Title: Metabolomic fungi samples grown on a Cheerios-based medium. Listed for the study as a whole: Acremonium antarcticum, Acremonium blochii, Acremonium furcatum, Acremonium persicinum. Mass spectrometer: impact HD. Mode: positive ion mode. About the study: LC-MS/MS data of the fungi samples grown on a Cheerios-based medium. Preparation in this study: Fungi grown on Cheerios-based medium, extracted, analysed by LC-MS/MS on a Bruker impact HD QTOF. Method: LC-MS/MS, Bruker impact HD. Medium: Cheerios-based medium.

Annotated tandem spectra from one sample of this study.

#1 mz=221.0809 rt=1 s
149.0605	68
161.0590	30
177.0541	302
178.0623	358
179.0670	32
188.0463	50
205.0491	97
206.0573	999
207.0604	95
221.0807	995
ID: Tentative: Eugenitin (C12H12O4, [M+H]+), COc1cc2oc(C)cc(=O)c2c(O)c1C, or a close isomer. Class: Organoheterocyclic compounds / Benzopyrans.
Peak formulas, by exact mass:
221.0807 = C12H13O4+ (precursor)
206.0573 = C11H10O4+•
205.0491 = C11H9O4+ (loss of CH4)
178.0623 = C10H10O3+•
177.0541 = C10H9O3+ (loss of C2H4O)
161.0590 = C10H9O2+ (loss of C2H4O2)

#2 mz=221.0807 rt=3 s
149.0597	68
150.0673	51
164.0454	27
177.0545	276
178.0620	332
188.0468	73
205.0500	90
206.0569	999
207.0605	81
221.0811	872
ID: C12H12O4, [M+H]+: Eugenitin or an isomer (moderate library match). COc1cc2oc(C)cc(=O)c2c(O)c1C.
Peak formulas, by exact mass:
221.0811 = C12H13O4+ (precursor)
206.0569 = C11H10O4+•
205.0500 = C11H9O4+ (loss of CH4)
178.0620 = C10H10O3+•
177.0545 = C10H9O3+ (loss of C2H4O)
149.0597 = C9H9O2+ (loss of C3H4O2)

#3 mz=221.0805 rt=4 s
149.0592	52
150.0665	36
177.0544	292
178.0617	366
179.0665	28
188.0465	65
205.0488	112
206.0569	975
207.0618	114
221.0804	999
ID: [M+H]+ of C12H12O4. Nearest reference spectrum Eugenitin, c12c(O)c(C)c(OC)cc1oc(C)cc2=O; the fit is partial, so an isomer is as likely. Class: Benzopyrans.
Peak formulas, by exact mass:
221.0804 = C12H13O4+ (precursor)
206.0569 = C11H10O4+•
205.0488 = C11H9O4+ (loss of CH4)
178.0617 = C10H10O3+•
177.0544 = C10H9O3+ (loss of C2H4O)
149.0592 = C9H9O2+ (loss of C3H4O2)

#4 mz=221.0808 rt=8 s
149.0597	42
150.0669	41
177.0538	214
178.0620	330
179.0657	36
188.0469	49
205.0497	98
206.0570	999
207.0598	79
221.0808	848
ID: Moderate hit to Eugenitin, COc1cc2oc(C)cc(=O)c2c(O)c1C; C12H12O4 as [M+H]+. The formula is firmer than the structure.
Peak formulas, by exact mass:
221.0808 = C12H13O4+ (precursor)
206.0570 = C11H10O4+•
205.0497 = C11H9O4+ (loss of CH4)
178.0620 = C10H10O3+•
177.0538 = C10H9O3+ (loss of C2H4O)
149.0597 = C9H9O2+ (loss of C3H4O2)

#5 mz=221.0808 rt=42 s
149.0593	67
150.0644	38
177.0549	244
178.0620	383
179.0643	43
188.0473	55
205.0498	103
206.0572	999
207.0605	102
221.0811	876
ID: Level 3: C12H12O4 | [M+H]+ | Eugenitin or isomer | COc1cc2oc(C)cc(=O)c2c(O)c1C. Class: Organoheterocyclic compounds / Benzopyrans.
Peak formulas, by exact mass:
221.0811 = C12H13O4+ (precursor)
206.0572 = C11H10O4+•
205.0498 = C11H9O4+ (loss of CH4)
178.0620 = C10H10O3+•
177.0549 = C10H9O3+ (loss of C2H4O)
149.0593 = C9H9O2+ (loss of C3H4O2)

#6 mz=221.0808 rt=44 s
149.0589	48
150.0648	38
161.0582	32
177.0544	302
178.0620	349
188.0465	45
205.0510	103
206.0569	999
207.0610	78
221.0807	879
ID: Formula C12H12O4, ion [M+H]+. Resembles Eugenitin (COc1cc2oc(C)cc(=O)c2c(O)c1C) but not peak for peak; possibly an isomer.
Peak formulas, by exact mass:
221.0807 = C12H13O4+ (precursor)
206.0569 = C11H10O4+•
178.0620 = C10H10O3+•
177.0544 = C10H9O3+ (loss of C2H4O)
149.0589 = C9H9O2+ (loss of C3H4O2)

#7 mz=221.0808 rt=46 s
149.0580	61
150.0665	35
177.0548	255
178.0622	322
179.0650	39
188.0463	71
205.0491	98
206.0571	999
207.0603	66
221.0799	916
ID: Tentative: Eugenitin (C12H12O4, [M+H]+), COc1cc2oc(C)cc(=O)c2c(O)c1C, or a close isomer. (Organoheterocyclic compounds / Benzopyrans).
Peak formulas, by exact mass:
221.0799 = C12H13O4+ (precursor)
206.0571 = C11H10O4+•
205.0491 = C11H9O4+ (loss of CH4)
178.0622 = C10H10O3+•
177.0548 = C10H9O3+ (loss of C2H4O)

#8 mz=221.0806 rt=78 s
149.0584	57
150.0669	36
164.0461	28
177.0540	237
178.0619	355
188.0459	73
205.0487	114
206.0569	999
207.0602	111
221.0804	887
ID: Formula C12H12O4, ion [M+H]+. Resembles Eugenitin (COc1cc2oc(C)cc(=O)c2c(O)c1C) but not peak for peak; possibly an isomer.
Peak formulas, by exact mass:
221.0804 = C12H13O4+ (precursor)
206.0569 = C11H10O4+•
205.0487 = C11H9O4+ (loss of CH4)
178.0619 = C10H10O3+•
177.0540 = C10H9O3+ (loss of C2H4O)
149.0584 = C9H9O2+ (loss of C3H4O2)

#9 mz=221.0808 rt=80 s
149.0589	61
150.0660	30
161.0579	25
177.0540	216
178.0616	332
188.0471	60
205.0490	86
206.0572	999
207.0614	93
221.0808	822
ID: [M+H]+ of C12H12O4. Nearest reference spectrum Eugenitin, COc1cc2oc(C)cc(=O)c2c(O)c1C; the fit is partial, so an isomer is as likely.
Peak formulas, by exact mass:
221.0808 = C12H13O4+ (precursor)
206.0572 = C11H10O4+•
205.0490 = C11H9O4+ (loss of CH4)
178.0616 = C10H10O3+•
177.0540 = C10H9O3+ (loss of C2H4O)
149.0589 = C9H9O2+ (loss of C3H4O2)

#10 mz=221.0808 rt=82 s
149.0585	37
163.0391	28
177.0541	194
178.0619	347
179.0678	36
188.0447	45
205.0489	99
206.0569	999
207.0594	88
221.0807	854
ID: [M+H]+ of C12H12O4. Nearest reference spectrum Eugenitin, Oc1c(C)c(OC)cc2oc(C)cc(=O)c12; the fit is partial, so an isomer is as likely.
Peak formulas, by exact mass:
221.0807 = C12H13O4+ (precursor)
206.0569 = C11H10O4+•
205.0489 = C11H9O4+ (loss of CH4)
178.0619 = C10H10O3+•
177.0541 = C10H9O3+ (loss of C2H4O)
149.0585 = C9H9O2+ (loss of C3H4O2)

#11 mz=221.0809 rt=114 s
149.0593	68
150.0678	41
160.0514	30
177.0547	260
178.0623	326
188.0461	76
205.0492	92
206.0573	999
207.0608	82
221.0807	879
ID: C12H12O4, [M+H]+: Eugenitin or an isomer (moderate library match). COc1cc2oc(C)cc(=O)c2c(O)c1C. Compound class: Organoheterocyclic compounds > Benzopyrans.
Peak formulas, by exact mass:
221.0807 = C12H13O4+ (precursor)
206.0573 = C11H10O4+•
205.0492 = C11H9O4+ (loss of CH4)
178.0623 = C10H10O3+•
177.0547 = C10H9O3+ (loss of C2H4O)
149.0593 = C9H9O2+ (loss of C3H4O2)

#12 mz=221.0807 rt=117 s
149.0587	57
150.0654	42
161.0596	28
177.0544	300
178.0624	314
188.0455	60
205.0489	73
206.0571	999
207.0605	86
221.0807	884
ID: Formula C12H12O4, ion [M+H]+. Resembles Eugenitin (c12c(O)c(C)c(OC)cc1oc(C)cc2=O) but not peak for peak; possibly an isomer. Compound class: Organoheterocyclic compounds > Benzopyrans.
Peak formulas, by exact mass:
221.0807 = C12H13O4+ (precursor)
206.0571 = C11H10O4+•
205.0489 = C11H9O4+ (loss of CH4)
178.0624 = C10H10O3+•
177.0544 = C10H9O3+ (loss of C2H4O)
161.0596 = C10H9O2+ (loss of C2H4O2)
149.0587 = C9H9O2+ (loss of C3H4O2)

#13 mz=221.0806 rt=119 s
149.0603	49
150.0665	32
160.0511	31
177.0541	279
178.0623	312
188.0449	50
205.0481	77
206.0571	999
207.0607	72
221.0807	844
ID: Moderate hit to Eugenitin, COc1cc2oc(C)cc(=O)c2c(O)c1C; C12H12O4 as [M+H]+. The formula is firmer than the structure.
Peak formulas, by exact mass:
221.0807 = C12H13O4+ (precursor)
206.0571 = C11H10O4+•
205.0481 = C11H9O4+ (loss of CH4)
178.0623 = C10H10O3+•
177.0541 = C10H9O3+ (loss of C2H4O)
149.0603 = C9H9O2+ (loss of C3H4O2)

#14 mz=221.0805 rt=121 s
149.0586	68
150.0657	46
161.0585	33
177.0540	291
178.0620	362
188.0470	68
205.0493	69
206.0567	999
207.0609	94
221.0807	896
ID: Level 3: C12H12O4 | [M+H]+ | Eugenitin or isomer | COc1cc2oc(C)cc(=O)c2c(O)c1C.
Peak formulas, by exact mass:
221.0807 = C12H13O4+ (precursor)
206.0567 = C11H10O4+•
205.0493 = C11H9O4+ (loss of CH4)
178.0620 = C10H10O3+•
177.0540 = C10H9O3+ (loss of C2H4O)
161.0585 = C10H9O2+ (loss of C2H4O2)
149.0586 = C9H9O2+ (loss of C3H4O2)

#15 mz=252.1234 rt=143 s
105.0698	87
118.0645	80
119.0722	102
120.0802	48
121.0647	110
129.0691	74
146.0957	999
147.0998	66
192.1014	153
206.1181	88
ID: C13H18NO4+; most likely C13H17NO4 as [M+H]+. No structure assigned. Class: Carboxylic acids and derivatives.
Peak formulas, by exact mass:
192.1014 = C11H14NO2+ (loss of C2H4O2)
146.0957 = C10H12N+ (loss of C3H6O4)
129.0691 = C10H9+ (loss of C3H9NO4)
121.0647 = C8H9O+ (loss of C5H9NO3)
120.0802 = C8H10N+ (loss of C5H8O4)
119.0722 = C8H9N+•
118.0645 = C8H8N+ (loss of C5H10O4)
105.0698 = C8H9+ (loss of C5H9NO4)
Ranked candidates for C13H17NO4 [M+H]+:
1-methyl hydrogen 3-phenyl-2(s),2'(s)-iminodipropionate, COC(=O)C(Cc1ccccc1)NC(C)C(=O)O, p=0.24
other, p=0.76

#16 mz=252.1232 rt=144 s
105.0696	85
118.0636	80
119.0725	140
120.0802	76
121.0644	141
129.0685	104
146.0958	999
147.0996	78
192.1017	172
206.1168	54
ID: C13H18NO4+; most likely C13H17NO4 as [M+H]+. No structure assigned. Class: Carboxylic acids and derivatives.
Peak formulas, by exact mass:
206.1168 = C12H16NO2+ (loss of CH2O2)
192.1017 = C11H14NO2+ (loss of C2H4O2)
146.0958 = C10H12N+ (loss of C3H6O4)
121.0644 = C8H9O+ (loss of C5H9NO3)
120.0802 = C8H10N+ (loss of C5H8O4)
119.0725 = C8H9N+•
105.0696 = C8H9+ (loss of C5H9NO4)
Ranked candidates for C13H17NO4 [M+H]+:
1-methyl hydrogen 3-phenyl-2(s),2'(s)-iminodipropionate, COC(=O)C(Cc1ccccc1)NC(C)C(=O)O, p=0.24
other, p=0.76

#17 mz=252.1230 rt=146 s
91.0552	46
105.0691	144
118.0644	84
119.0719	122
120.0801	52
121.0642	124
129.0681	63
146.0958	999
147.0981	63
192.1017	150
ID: C13H18NO4+; most likely C13H17NO4 as [M+H]+. No structure assigned. Class: Carboxylic acids and derivatives.
Peak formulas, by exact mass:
192.1017 = C11H14NO2+ (loss of C2H4O2)
146.0958 = C10H12N+ (loss of C3H6O4)
121.0642 = C8H9O+ (loss of C5H9NO3)
120.0801 = C8H10N+ (loss of C5H8O4)
119.0719 = C8H9N+•
118.0644 = C8H8N+ (loss of C5H10O4)
105.0691 = C8H9+ (loss of C5H9NO4)
Ranked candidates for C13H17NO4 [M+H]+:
1-methyl hydrogen 3-phenyl-2(s),2'(s)-iminodipropionate, COC(=O)C(Cc1ccccc1)NC(C)C(=O)O, p=0.24
other, p=0.76

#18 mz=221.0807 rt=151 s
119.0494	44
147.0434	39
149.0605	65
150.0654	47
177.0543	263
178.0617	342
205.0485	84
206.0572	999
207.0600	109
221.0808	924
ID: Level 3: C12H12O4 | [M+H]+ | Eugenitin or isomer | COc1cc2oc(C)cc(=O)c2c(O)c1C.
Peak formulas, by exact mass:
221.0808 = C12H13O4+ (precursor)
206.0572 = C11H10O4+•
205.0485 = C11H9O4+ (loss of CH4)
178.0617 = C10H10O3+•
177.0543 = C10H9O3+ (loss of C2H4O)

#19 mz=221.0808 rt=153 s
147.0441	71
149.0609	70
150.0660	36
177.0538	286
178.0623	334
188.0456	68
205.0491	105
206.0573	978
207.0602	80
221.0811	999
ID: [M+H]+ of C12H12O4. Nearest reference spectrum Eugenitin, COc1cc2oc(C)cc(=O)c2c(O)c1C; the fit is partial, so an isomer is as likely. The isomer 5,7-Dimethoxy-4-methylcoumarin (COc1cc(OC)c2c(C)cc(=O)oc2c1) fits about as well.
Peak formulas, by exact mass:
221.0811 = C12H13O4+ (precursor)
206.0573 = C11H10O4+•
205.0491 = C11H9O4+ (loss of CH4)
178.0623 = C10H10O3+•
177.0538 = C10H9O3+ (loss of C2H4O)

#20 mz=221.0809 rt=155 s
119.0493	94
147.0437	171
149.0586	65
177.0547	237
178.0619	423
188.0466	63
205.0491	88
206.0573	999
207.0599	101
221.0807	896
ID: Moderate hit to Eugenitin, COc1cc2oc(C)cc(=O)c2c(O)c1C; C12H12O4 as [M+H]+. The formula is firmer than the structure. The isomer 5,7-Dimethoxy-4-methylcoumarin (COc1cc(OC)c2c(C)cc(=O)oc2c1) fits about as well.
Peak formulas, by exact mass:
221.0807 = C12H13O4+ (precursor)
206.0573 = C11H10O4+•
205.0491 = C11H9O4+ (loss of CH4)
178.0619 = C10H10O3+•
177.0547 = C10H9O3+ (loss of C2H4O)
149.0586 = C9H9O2+ (loss of C3H4O2)

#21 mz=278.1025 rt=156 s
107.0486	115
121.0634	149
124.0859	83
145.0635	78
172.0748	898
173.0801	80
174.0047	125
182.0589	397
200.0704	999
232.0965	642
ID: C14H16NO5+; most likely C14H15NO5 as [M+H]+. No structure assigned.
Peak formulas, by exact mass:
232.0965 = C13H14NO3+ (loss of CH2O2)
200.0704 = C12H10NO2+ (loss of C2H6O3)
182.0589 = C12H8NO+ (loss of C2H8O4)
172.0748 = C11H10NO+ (loss of C3H6O4)
145.0635 = C10H9O+ (loss of C4H7NO4)
107.0486 = C7H7O+ (loss of C7H9NO4)

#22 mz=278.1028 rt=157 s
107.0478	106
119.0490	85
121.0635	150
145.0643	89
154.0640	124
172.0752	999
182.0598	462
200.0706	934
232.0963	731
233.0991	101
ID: C14H16NO5+; most likely C14H15NO5 as [M+H]+. No structure assigned.
Peak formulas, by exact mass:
232.0963 = C13H14NO3+ (loss of CH2O2)
200.0706 = C12H10NO2+ (loss of C2H6O3)
182.0598 = C12H8NO+ (loss of C2H8O4)
172.0752 = C11H10NO+ (loss of C3H6O4)
154.0640 = C11H8N+ (loss of C3H8O5)
145.0643 = C10H9O+ (loss of C4H7NO4)
119.0490 = C8H7O+ (loss of C6H9NO4)

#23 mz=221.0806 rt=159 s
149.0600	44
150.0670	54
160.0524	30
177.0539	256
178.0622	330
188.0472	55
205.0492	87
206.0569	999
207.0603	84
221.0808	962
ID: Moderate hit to Eugenitin, COc1cc2oc(C)cc(=O)c2c(O)c1C; C12H12O4 as [M+H]+. The formula is firmer than the structure.
Peak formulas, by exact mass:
221.0808 = C12H13O4+ (precursor)
206.0569 = C11H10O4+•
205.0492 = C11H9O4+ (loss of CH4)
178.0622 = C10H10O3+•
177.0539 = C10H9O3+ (loss of C2H4O)
149.0600 = C9H9O2+ (loss of C3H4O2)

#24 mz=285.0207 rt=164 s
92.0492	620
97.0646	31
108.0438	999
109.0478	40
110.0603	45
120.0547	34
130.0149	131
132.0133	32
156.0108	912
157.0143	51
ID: C10H9ClN4O2S, seen as [M+H]+. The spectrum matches Sulfachloropyridazine, Nc1ccc(S(=O)(=O)Nc2ccc(Cl)nn2)cc1 (MSI level 2).
Peak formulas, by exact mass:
156.0108 = C6H6NO2S+ from *S(=O)(=O)c1ccc(N)cc1
120.0547 = C6H6N3+ (loss of C4H4ClNO2S)
110.0603 = C6H8NO+ (loss of C4H2ClN3OS)
108.0438 = C6H6NO+ (loss of C4H4ClN3OS)
92.0492 = C6H6N+ from *c1ccc(N)cc1

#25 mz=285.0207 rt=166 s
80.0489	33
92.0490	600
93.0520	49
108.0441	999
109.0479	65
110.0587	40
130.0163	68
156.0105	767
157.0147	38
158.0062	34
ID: Neutral formula C10H9ClN4O2S ([M+H]+); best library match Sulfachloropyridazine, SMILES Nc1ccc(S(=O)(=O)Nc2ccc(Cl)nn2)cc1.
Peak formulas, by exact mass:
156.0105 = C6H6NO2S+ from *S(=O)(=O)c1ccc(N)cc1
130.0163 = C4H5ClN3+ from *Nc1ccc(Cl)nn1
108.0441 = C6H6NO+ (loss of C4H4ClN3OS)
92.0490 = C6H6N+ from *c1ccc(N)cc1
80.0489 = C5H6N+

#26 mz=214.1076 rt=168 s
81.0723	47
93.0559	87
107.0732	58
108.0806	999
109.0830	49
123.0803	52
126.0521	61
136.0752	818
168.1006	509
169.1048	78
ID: C10H16NO4+; most likely C10H15NO4 as [M+H]+. No structure assigned. Class: Carboxylic acids and derivatives.
Peak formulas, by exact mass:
168.1006 = C9H14NO2+ (loss of CH2O2)
136.0752 = C8H10NO+ (loss of C2H6O3)
108.0806 = C7H10N+ (loss of C3H6O4)
Ranked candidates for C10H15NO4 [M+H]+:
kainic acid, C=C(C)C1CNC(C(=O)O)C1CC(=O)O, p=0.33
CC1(C)OC(=O)CC2C(C(=O)O)NCC21, p=0.12
other, p=0.55

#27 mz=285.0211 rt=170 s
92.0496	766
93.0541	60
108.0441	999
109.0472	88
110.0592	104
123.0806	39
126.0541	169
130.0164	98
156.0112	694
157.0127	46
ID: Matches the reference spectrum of Sulfachloropyridazine. Formula C10H9ClN4O2S, ion [M+H]+, structure Nc1ccc(S(=O)(=O)Nc2ccc(Cl)nn2)cc1. Belongs to Benzene and substituted derivatives.
Peak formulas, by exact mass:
156.0112 = C6H6NO2S+ from *S(=O)(=O)c1ccc(N)cc1
130.0164 = C4H5ClN3+ from *Nc1ccc(Cl)nn1
110.0592 = C6H8NO+ (loss of C4H2ClN3OS)
108.0441 = C6H6NO+ (loss of C4H4ClN3OS)
92.0496 = C6H6N+ from *c1ccc(N)cc1

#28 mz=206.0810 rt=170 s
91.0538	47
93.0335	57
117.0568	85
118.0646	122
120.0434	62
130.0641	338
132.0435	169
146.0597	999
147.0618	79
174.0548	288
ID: C11H12NO3+; most likely C11H11NO3 as [M+H]+. No structure assigned.
Peak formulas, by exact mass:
174.0548 = C10H8NO2+ (loss of CH4O)
146.0597 = C9H8NO+ (loss of C2H4O2)
132.0435 = C8H6NO+ (loss of C3H6O2)
130.0641 = C9H8N+ (loss of C2H4O3)
120.0434 = C7H6NO+ (loss of C4H6O2)
118.0646 = C8H8N+ (loss of C3H4O3)
93.0335 = C6H5O+ (loss of C5H7NO2)
91.0538 = C7H7+ (loss of C4H5NO3)

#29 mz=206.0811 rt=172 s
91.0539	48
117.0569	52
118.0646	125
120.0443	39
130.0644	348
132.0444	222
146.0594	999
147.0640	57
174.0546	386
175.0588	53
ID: Ion formula C11H12NO3+; adduct and structure open.
Peak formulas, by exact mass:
174.0546 = C10H8NO2+ (loss of CH4O)
146.0594 = C9H8NO+ (loss of C2H4O2)
132.0444 = C8H6NO+ (loss of C3H6O2)
130.0644 = C9H8N+ (loss of C2H4O3)
118.0646 = C8H8N+ (loss of C3H4O3)
91.0539 = C7H7+ (loss of C4H5NO3)

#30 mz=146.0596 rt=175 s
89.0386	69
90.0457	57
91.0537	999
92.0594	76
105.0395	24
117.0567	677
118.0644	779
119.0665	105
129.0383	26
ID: Ion formula C9H8NO+; adduct and structure open.
Peak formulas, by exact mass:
118.0644 = C8H8N+ (loss of CO)
117.0567 = C8H7N+•
91.0537 = C7H7+ (loss of C2HNO)
89.0386 = C7H5+ (loss of C2H3NO)
